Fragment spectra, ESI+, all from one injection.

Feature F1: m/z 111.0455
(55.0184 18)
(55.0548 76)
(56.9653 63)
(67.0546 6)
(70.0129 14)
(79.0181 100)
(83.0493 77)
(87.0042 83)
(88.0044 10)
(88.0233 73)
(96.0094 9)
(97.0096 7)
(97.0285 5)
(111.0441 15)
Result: The ion is C6H7O2+. (p = 0.92). RT 1.0 min.
Assigned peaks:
55.0184 C3H3O+ (C3H4O lost)
55.0548 C4H7+ (C2O2 lost)
67.0546 C5H7+ (CO2 lost)
79.0181 C5H3O+ (CH4O lost)
83.0493 C5H7O+ (CO lost)
97.0285 C5H5O2+ (CH2 lost)
111.0441 precursor

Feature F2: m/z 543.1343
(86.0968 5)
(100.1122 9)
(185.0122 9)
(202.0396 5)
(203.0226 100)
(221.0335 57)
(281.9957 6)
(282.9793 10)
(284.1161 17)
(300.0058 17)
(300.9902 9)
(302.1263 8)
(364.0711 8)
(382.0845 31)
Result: No annotation. RT 1.0 min.

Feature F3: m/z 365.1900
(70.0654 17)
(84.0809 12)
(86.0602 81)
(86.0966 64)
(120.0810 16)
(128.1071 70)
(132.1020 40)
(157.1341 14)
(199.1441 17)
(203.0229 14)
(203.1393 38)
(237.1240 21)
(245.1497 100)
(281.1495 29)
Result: C15H29N2O8+; most likely C15H28N2O8 as [M+H]+. No structure assigned. (p = 0.94). RT 1.0 min.
Assigned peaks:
70.0654 C4H8N+
84.0809 C5H10N+
86.0602 C4H8NO+
86.0966 C5H12N+
120.0810 C8H10N+
128.1071 C7H14NO+
132.1020 C6H14NO2+
157.1341 C8H17N2O+
199.1441 C10H19N2O2+
203.1393 C9H19N2O3+
237.1240 C12H17N2O3+
245.1497 C11H21N2O4+
281.1495 C14H21N2O4+ (CH8O4 lost)

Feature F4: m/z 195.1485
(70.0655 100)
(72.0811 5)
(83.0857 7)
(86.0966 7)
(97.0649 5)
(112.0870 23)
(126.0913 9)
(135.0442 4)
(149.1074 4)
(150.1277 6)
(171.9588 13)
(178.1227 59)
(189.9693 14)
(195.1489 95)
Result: Ion formula probably C11H19N2O+. (p = 0.74). RT 1.0 min.
Assigned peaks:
70.0655 C4H8N+
72.0811 C4H10N+
83.0857 C6H11+
86.0966 C5H12N+
97.0649 C6H9O+ (C5H10N2 lost)
126.0913 C7H12NO+ (C4H7N lost)
149.1074 C9H13N2+ (C2H6O lost)
150.1277 C10H16N+ (CH3NO lost)
178.1227 C11H16NO+ (NH3 lost)
195.1489 precursor

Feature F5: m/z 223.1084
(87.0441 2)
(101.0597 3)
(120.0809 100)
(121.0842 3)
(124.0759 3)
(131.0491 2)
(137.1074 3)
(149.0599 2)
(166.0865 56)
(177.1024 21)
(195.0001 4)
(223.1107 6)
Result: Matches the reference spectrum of Glycyl-L-phenylalanine. Formula C11H14N2O3, ion [M+H]+, structure c1ccccc1CC(NC(=O)CN)C(=O)O. RT 1.0 min.
Assigned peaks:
120.0809 C8H10N+ phenylalanine immonium
131.0491 C9H7O+ (C2H8N2O2 lost)
149.0599 C9H9O2+ from *C(Cc1ccccc1)C(=O)O
166.0865 C9H12NO2+ from *NC(Cc1ccccc1)C(=O)O
177.1024 C10H13N2O+ (CH2O2 lost)

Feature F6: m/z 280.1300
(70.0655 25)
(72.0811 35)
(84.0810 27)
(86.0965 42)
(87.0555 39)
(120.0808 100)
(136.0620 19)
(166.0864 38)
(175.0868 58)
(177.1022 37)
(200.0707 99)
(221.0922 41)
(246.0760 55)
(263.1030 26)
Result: C13H17N3O4, [M+H]+: asparaginyl-phenylalanine or an isomer (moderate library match). NC(=O)CC(N)C(=O)NC(Cc1ccccc1)C(=O)O. RT 1.0 min.
Assigned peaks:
70.0655 C4H8N+
72.0811 C4H10N+
84.0810 C5H10N+
86.0965 C5H12N+
87.0555 C3H7N2O+
120.0808 C8H10N+
166.0864 C9H12NO2+
175.0868 C10H11N2O+
177.1022 C10H13N2O+
200.0707 C12H10NO2+ (CH8N2O2 lost)
221.0922 C11H13N2O3+ (C2H5NO lost)
263.1030 C13H15N2O4+ (NH3 lost)

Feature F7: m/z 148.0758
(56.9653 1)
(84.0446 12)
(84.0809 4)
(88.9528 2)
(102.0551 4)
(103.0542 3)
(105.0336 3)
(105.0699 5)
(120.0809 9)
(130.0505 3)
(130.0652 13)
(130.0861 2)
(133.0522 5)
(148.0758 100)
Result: The ion is C9H10NO+. May be an in-source fragment. (p = 1.00). RT 1.1 min.
Assigned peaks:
84.0446 C4H6NO+ (C5H4 lost)
103.0542 C8H7+ (CH3NO lost)
105.0336 C7H5O+ (C2H5N lost)
105.0699 C8H9+ (HNCO lost)
120.0809 C8H10N+ (CO lost)
130.0652 C9H8N+ (H2O lost)
133.0522 C8H7NO+•
148.0758 precursor

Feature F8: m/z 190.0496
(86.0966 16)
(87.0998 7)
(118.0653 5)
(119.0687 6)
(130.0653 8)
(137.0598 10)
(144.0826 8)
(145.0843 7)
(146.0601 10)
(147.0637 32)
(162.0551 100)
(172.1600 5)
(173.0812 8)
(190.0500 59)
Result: C10H8NO3+; most likely C10H7NO3 as [M+H]+. No structure assigned. (p = 0.99). RT 1.1 min.
Chance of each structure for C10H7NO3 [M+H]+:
0.10 Kynurenic acid, O=C(O)c1cc(=O)c2ccccc2[nH]1
0.04 8-hydroxy-2-quinolinecarboxylic acid, O=C(O)c1ccc2cccc(O)c2n1
0.86 none of these
Assigned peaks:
118.0653 C8H8N+ (C2O3 lost)
146.0601 C9H8NO+ (CO2 lost)
162.0551 C9H8NO2+ (CO lost)
190.0500 precursor

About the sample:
Source: Homo sapiens
Mass spectrometer: Q Exactive
Extract: ethanol-water (9:1)
Material: feces
Method: C18 positive ESI, Q Exactive
Clinical group: healthy
Project: Amerindians UrbanizationGradient
Tags: feces, urine, skin, urban
MassIVE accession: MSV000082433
